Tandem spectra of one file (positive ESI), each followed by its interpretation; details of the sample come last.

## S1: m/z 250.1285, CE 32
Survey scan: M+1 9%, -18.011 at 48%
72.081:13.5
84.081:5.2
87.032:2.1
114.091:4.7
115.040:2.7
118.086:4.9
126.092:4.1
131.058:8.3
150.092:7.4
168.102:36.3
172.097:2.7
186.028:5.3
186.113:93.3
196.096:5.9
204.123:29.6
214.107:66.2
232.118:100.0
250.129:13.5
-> Level 3: related to the [M+H]+ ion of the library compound, CC(C)CC(NC(C=O)C(O)C(O)C(O)CO)C(=O)O, with -C2H4O (-44.0262 Da). That gives C10H19NO6 ([M+H]+). The formula is firmer than the structure. Observed at 70 s.

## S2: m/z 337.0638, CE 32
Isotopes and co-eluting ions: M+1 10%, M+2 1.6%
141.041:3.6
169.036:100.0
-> Composition C10H9N8O6+; not identified further. Estimated probability 0.96. Observed at 71 s.

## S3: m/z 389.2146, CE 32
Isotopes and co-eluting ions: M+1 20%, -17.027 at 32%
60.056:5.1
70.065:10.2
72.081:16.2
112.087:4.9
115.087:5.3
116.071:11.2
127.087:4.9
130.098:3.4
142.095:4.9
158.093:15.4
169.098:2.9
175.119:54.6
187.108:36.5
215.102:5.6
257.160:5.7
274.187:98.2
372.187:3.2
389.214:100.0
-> Main product ions: 274.187 C11H24N5O3+, 187.108 C8H15N2O3+, 175.119 C6H15N4O2+, 72.081 C4H10N+. C15H29N6O6+; most likely C15H28N6O6 as [M+H]+. No structure assigned. Class: Polypeptides. Estimated probability 1.00. Observed at 72 s.
Structure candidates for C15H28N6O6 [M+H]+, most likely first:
  aspartylvalylarginine, CC(C)C(NC(=O)C(N)CC(=O)O)C(=O)NC(CCCN=C(N)N)C(=O)O, p=43%
  none of these, p=57%

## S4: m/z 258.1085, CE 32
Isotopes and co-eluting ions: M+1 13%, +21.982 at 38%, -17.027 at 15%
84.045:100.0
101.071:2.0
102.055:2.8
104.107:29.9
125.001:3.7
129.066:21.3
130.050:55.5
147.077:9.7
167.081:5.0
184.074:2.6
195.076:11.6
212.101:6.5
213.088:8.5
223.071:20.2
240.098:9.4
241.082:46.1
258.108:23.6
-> Composition C10H16N3O5+; not identified further. Another ion of the same compound would help confirm this. Estimated probability 0.97. Observed at 74 s.

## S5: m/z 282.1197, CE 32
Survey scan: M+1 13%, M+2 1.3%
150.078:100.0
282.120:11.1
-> Composition C11H16N5O4+; not identified further. Estimated probability 0.96. Observed at 74 s.

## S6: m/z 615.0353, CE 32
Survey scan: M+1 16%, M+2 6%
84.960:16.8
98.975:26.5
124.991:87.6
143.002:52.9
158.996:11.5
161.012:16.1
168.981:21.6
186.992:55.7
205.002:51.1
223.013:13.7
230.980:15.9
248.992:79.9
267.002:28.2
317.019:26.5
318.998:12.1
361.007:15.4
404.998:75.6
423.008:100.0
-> Unknown. Observed at 75 s.

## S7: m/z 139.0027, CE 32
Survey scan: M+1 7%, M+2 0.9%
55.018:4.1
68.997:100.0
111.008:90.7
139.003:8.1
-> Composition C6H3O4+; not identified further. May be an in-source fragment. Estimated probability 1.00. Observed at 75 s.

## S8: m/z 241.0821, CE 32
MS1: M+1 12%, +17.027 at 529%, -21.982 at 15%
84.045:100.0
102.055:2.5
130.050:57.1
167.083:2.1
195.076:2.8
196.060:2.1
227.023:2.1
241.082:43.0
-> Composition C10H13N2O5+; not identified further. Estimated probability 0.99. Observed at 76 s.

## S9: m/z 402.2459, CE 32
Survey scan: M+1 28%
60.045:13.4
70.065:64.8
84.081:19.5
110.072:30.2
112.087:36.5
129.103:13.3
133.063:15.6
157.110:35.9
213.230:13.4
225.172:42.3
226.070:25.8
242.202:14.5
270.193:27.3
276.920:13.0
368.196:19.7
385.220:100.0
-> Peaks explained: 385.220 C16H29N6O5+, 70.065 C4H8N+. C16H32N7O5+; most likely C16H31N7O5 as [M+H]+. No structure assigned. Estimated probability 0.92. Observed at 76 s.

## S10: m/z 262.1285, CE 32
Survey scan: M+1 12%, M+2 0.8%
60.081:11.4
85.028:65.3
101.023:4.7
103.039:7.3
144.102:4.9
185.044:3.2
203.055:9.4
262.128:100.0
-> CAR 4:1;O2, C11H19NO6, [M+H]+ (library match). Observed at 77 s.

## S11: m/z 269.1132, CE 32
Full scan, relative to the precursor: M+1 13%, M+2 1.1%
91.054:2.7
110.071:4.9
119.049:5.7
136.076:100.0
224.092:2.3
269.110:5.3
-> Composition C12H17N2O5+; not identified further. Class: Carboxylic acids and derivatives. Estimated probability 1.00. Observed at 77 s.

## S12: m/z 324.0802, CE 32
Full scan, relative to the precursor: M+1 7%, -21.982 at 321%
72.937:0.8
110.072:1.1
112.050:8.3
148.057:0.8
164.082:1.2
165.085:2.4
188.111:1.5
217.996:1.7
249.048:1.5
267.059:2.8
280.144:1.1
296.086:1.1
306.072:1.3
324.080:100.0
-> Composition C11H15N3NaO7+; not identified further. Another ion of the same compound would help confirm this. Estimated probability 0.97. Observed at 78 s.

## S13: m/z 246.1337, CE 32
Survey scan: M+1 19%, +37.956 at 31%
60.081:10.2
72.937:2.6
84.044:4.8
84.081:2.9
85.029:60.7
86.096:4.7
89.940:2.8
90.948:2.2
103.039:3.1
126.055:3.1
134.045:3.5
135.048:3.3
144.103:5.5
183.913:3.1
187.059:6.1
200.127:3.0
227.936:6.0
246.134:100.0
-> Main product ions: 144.103 C7H14NO2+, 134.045 C4H8NO4+, 86.096 C5H12N+, 85.029 C4H5O2+, 84.044 C4H6NO+, 60.081 C3H10N+. CAR 4:1;O, C11H19NO5, [M+H]+; acylcarnitine by its class-specific fragments. Observed at 78 s.

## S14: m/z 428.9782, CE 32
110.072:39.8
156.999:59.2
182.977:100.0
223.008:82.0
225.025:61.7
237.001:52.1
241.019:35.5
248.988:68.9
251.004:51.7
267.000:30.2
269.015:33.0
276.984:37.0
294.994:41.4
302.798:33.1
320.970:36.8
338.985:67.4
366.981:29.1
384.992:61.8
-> Unassigned. Observed at 78 s.

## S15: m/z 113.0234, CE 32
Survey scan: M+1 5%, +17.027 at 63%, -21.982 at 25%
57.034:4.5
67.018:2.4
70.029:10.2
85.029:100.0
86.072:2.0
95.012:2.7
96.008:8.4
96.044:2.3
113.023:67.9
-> Composition C5H5O3+; not identified further. Estimated probability 1.00. Observed at 79 s.
Structure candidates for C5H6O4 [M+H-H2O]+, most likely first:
  Itaconic acid, C=C(CC(=O)O)C(=O)O, p=29%
  Acetylpyruvic acid, CC(=O)CC(=O)C(=O)O, p=6%
  none of these, p=65%

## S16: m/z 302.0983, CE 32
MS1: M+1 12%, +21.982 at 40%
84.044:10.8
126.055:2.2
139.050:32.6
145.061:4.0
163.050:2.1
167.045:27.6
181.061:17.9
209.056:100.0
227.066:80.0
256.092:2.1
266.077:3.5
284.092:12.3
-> Main product ions: 227.066 C9H11N2O5+, 209.056 C9H9N2O4+, 167.045 C7H7N2O3+, 139.050 C6H7N2O2+. Composition C11H16N3O7+; not identified further. Estimated probability 0.99. Observed at 79 s.

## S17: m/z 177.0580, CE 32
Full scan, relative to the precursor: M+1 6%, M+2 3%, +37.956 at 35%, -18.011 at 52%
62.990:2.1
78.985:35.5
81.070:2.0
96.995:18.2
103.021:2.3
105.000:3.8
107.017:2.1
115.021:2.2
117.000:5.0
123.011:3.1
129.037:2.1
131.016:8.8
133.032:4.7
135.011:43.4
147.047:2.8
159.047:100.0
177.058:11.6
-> Main product ions: 159.047 C7H11O2S+, 135.011 C4H7O3S+. Tentative composition C7H13O3S+. Estimated probability 0.83. Observed at 80 s.

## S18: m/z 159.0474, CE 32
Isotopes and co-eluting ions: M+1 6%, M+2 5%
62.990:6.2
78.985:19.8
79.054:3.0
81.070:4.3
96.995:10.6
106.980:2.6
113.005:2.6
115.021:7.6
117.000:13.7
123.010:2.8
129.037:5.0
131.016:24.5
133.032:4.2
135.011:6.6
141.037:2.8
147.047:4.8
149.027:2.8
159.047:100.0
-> Tentative composition C7H11O2S+. Another ion of the same compound would help confirm this. Estimated probability 0.82. Observed at 80 s.

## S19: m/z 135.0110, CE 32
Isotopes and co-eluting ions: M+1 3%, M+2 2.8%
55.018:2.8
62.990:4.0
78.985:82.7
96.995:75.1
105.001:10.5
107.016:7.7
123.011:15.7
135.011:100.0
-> Tentative composition C4H7O3S+. Estimated probability 0.57. Observed at 80 s.

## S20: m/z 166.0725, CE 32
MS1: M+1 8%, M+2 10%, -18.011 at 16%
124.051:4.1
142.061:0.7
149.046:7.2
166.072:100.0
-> C6H8N5O+; most likely C6H7N5O as [M+H]+. No structure assigned. Estimated probability 0.98. Observed at 80 s.
Structure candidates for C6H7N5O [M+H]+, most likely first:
  7-MeG, Cn1cnc2nc(N)nc(O)c21, p=32%
  9-Methylguanine, Cn1cnc2c(O)nc(N)nc21, p=9%
  2-amino-6,7-dihydro-3H-pteridin-4-one, Nc1nc2c(c(=O)[nH]1)=NCCN=2, p=6%
  none of these, p=53%

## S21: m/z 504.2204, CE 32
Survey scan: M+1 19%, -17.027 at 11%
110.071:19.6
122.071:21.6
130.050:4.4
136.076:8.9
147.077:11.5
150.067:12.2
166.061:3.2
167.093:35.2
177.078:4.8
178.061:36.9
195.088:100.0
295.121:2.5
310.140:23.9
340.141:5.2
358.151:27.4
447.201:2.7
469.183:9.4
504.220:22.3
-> C22H30N7O7+; most likely C22H29N7O7 as [M+H]+. No structure assigned. Estimated probability 1.00. Observed at 81 s.
Structure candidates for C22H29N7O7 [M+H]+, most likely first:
  NCC(=O)NC(Cc1cnc[nH]1)C(=O)NC(Cc1ccc(O)cc1)C(=O)NC(CCC(N)=O)C(=O)O (in silico), p=19%
  none of these, p=81%

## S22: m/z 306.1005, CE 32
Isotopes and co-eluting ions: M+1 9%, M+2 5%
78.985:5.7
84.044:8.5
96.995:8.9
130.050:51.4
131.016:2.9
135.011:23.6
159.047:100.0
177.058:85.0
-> Formula only (level 4): C12H19NO6S, [M+H]+. Observed at 81 s.

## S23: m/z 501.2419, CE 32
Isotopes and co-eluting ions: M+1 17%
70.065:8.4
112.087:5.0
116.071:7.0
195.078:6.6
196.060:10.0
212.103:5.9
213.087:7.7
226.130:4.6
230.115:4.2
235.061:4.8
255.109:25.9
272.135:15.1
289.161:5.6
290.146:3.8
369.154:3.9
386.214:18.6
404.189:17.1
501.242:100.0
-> C19H33N8O8+; most likely C19H32N8O8 as [M+H]+. No structure assigned. Estimated probability 1.00. Observed at 81 s.
Structure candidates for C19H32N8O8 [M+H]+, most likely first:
  N=C(N)NCCCC(NC(=O)C(N)CC(=O)O)C(=O)NC(CC(N)=O)C(=O)N1CCCC1C(=O)O (in silico), p=21%
  none of these, p=79%

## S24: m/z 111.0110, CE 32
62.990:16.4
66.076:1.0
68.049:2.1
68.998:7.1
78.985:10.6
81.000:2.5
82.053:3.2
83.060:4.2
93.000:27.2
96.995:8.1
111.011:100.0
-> C2H7O3S+; most likely C2H6O3S as [M+H]+. No structure assigned. Estimated probability 0.94. Observed at 81 s.

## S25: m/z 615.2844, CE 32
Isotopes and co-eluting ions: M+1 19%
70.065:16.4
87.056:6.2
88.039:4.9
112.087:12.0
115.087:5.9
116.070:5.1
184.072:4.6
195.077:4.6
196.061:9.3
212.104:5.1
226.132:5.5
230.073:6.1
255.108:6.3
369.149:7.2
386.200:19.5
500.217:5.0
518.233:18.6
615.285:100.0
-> Assigned ions: 518.233 C18H32N9O9+, 386.200 C11H28N7O8+, 112.087 C5H10N3+, 70.065 C4H8N+. C23H39N10O10+; most likely C23H38N10O10 as [M+H]+. No structure assigned. Class: Polypeptides. Estimated probability 1.00. Observed at 84 s.
Structure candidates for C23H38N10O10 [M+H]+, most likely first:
  NCC(=O)NC(CCCN=C(N)N)C(=O)NCC(=O)NC(CC(=O)O)C(=O)NC(CC(N)=O)C(=O)N1CCCC1C(=O)O, p=14%
  N=C(N)NCCCC(NC(=O)C(N)CC(N)=O)C(=O)NC(CC(=O)O)C(=O)NC(CC(N)=O)C(=O)N1CCCC1C(=O)O (in silico), p=13%
  none of these, p=73%

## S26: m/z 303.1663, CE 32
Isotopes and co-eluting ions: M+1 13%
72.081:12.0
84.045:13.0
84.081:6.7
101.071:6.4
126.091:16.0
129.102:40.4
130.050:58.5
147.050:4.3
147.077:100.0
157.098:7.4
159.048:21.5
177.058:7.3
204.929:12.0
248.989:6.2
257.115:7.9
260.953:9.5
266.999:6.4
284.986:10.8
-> Assigned ions: 147.077 C5H11N2O3+, 130.050 C5H8NO3+. C12H23N4O5+; most likely C12H22N4O5 as [M+H]+. No structure assigned. Class: Polypeptides. Estimated probability 0.95. Observed at 84 s.
Structure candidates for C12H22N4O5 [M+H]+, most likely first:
  Gly-Val-Gln, CC(C)C(NC(=O)CN)C(=O)NC(CCC(N)=O)C(=O)O, p=41%
  none of these, p=59%

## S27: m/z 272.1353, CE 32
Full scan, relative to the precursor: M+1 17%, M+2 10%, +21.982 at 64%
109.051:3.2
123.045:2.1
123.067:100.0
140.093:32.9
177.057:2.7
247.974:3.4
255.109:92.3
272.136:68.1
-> Composition C10H18N5O4+; not identified further. Estimated probability 1.00. Observed at 84 s.

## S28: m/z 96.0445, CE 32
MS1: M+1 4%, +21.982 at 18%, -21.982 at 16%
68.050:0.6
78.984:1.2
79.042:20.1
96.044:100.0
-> Composition C5H6NO+; not identified further. May be an in-source fragment. Estimated probability 1.00. Observed at 85 s.

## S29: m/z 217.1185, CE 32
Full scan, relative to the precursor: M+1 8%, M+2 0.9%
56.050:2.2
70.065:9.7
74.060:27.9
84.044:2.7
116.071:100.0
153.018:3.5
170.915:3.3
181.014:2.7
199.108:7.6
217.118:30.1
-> Main product ions: 199.108 C9H15N2O3+, 116.071 C5H10NO2+, 74.060 C3H8NO+, 70.065 C4H8N+. Level 3: C9H16N2O4 | [M+H]+ | H-thr-pro-oh or isomer | CC(O)C(N)C(=O)N1CCCC1C(=O)O. Observed at 88 s.

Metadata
Sample origin: Homo sapiens
Instrument: Thermo Q Exactive HF-X Orbitrap
Study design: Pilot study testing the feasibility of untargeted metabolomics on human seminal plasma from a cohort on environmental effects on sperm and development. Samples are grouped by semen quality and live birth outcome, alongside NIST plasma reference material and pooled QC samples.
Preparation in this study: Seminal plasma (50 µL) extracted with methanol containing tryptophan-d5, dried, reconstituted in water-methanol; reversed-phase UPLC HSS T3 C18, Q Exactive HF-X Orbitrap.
Birth outcome: Live birth
Material: seminal plasma
Clinical group: low semen quality
Sample metadata: seminal quality: LSQ
Project: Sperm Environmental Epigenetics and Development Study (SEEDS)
